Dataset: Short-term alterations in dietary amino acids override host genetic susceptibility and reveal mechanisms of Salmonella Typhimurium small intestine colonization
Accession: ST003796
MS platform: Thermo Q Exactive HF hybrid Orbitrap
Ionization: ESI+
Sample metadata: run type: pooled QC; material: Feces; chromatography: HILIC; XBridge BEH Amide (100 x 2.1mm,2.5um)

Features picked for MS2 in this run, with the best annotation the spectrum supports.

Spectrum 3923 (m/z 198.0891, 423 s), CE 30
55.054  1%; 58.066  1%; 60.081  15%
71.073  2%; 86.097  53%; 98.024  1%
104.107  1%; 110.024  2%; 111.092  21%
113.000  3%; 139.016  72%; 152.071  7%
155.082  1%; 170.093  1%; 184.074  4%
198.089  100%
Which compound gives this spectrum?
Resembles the [M+H]+ spectrum of Phosphocholine (C[N+](C)(C)CCOP(=O)([O-])O, m/z 184.0733); the precursor differs by +CH2. 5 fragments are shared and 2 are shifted. That gives C6H16NO4P ([M+H]+). The formula is firmer than the structure.
Peak formulas, by exact mass: m/z 198.089 C6H17NO4P+ precursor; m/z 139.016 C3H8O4P+ (C3H9N lost); m/z 113.000 CH6O4P+ (C5H11N lost); m/z 104.107 C5H14NO+ (CH3O3P lost); m/z 86.097 C5H12N+; m/z 60.081 C3H10N+; m/z 58.066 C3H8N+

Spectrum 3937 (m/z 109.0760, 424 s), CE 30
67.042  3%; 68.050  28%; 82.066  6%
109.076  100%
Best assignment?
The ion is C6H9N2+. May be an in-source fragment. (p = 1.00).
Peak formulas, by exact mass: m/z 109.076 C6H9N2+ precursor; m/z 82.066 C5H8N+ (HCN lost); m/z 68.050 C4H6N+ (C2H3N lost)

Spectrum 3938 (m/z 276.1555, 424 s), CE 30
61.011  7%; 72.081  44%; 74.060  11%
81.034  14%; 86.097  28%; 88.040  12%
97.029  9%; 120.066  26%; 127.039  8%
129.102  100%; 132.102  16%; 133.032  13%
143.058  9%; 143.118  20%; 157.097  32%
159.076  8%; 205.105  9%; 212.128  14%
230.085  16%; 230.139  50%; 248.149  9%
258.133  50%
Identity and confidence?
C11H22N3O5+; most likely C11H21N3O5 as [M+H]+. No structure assigned. (p = 0.99).
Peak formulas, by exact mass: m/z 159.076 C6H11N2O3+; m/z 157.097 C7H13N2O2+; m/z 143.118 C7H15N2O+; m/z 132.102 C6H14NO2+; m/z 129.102 C6H13N2O+; m/z 127.039 C6H7O3+; m/z 120.066 C4H10NO3+; m/z 97.029 C5H5O2+; m/z 88.040 C3H6NO2+; m/z 86.097 C5H12N+; m/z 81.034 C5H5O+; m/z 74.060 C3H8NO+; m/z 72.081 C4H10N+

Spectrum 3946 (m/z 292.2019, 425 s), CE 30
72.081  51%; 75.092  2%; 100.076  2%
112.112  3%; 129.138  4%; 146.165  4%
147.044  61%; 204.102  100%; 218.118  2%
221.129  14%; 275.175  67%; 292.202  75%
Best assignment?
C16H26N3O2+; most likely C16H25N3O2 as [M+H]+. No structure assigned. (p = 0.98).
Structure candidates for C16H25N3O2 [M+H]+, most likely first: NCCCCNCCCNC(=O)C=Cc1ccc(O)cc1 (in silico) (19%); p-Coumaroyl spermidine, NCCCNCCCCNC(=O)C=Cc1ccc(O)cc1 (13%); none of these (68%)
Peak formulas, by exact mass: m/z 292.202 C16H26N3O2+ precursor; m/z 275.175 C16H23N2O2+ (NH3 lost); m/z 221.129 C12H17N2O2+ (C4H9N lost); m/z 204.102 C12H14NO2+ (C4H12N2 lost); m/z 147.044 C9H7O2+; m/z 146.165 C7H20N3+; m/z 72.081 C4H10N+

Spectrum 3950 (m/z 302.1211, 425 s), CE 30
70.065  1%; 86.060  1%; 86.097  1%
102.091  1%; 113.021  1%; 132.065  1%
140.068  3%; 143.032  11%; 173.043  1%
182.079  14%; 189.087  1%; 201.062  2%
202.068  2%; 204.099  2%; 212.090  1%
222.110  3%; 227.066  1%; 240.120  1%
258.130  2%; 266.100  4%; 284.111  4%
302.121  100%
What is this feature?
C11H21NNaO7+; most likely C11H21NO7 as [M+Na]+. No structure assigned. (p = 0.98).
Structure candidates for C11H21NO7 [M+Na]+, most likely first: CC(C)C(NC(C=O)C(O)C(O)C(O)CO)C(=O)O (13%); N-(1-deoxy-fructopyranos-1-yl)-valine betaine, CC(C)C(NCC1(O)OCC(O)C(O)C1O)C(=O)O (5%); none of these (82%)
Peak formulas, by exact mass: m/z 302.121 C11H21NNaO7+ precursor; m/z 284.111 C11H19NNaO6+ (H2O lost); m/z 258.130 C10H21NNaO5+ (CO2 lost); m/z 240.120 C10H19NNaO4+ (CH2O3 lost); m/z 222.110 C10H17NNaO3+ (CH4O4 lost); m/z 212.090 C8H15NNaO4+ (C3H6O3 lost); m/z 202.068 C6H13NNaO5+; m/z 182.079 C7H13NNaO3+; m/z 173.043 C5H10NaO5+; m/z 143.032 C4H8NaO4+; m/z 140.068 C5H11NNaO2+; m/z 132.065 C5H10NO3+; m/z 113.021 C3H6NaO3+; m/z 102.091 C5H12NO+; m/z 86.097 C5H12N+; m/z 86.060 C4H8NO+; m/z 70.065 C4H8N+
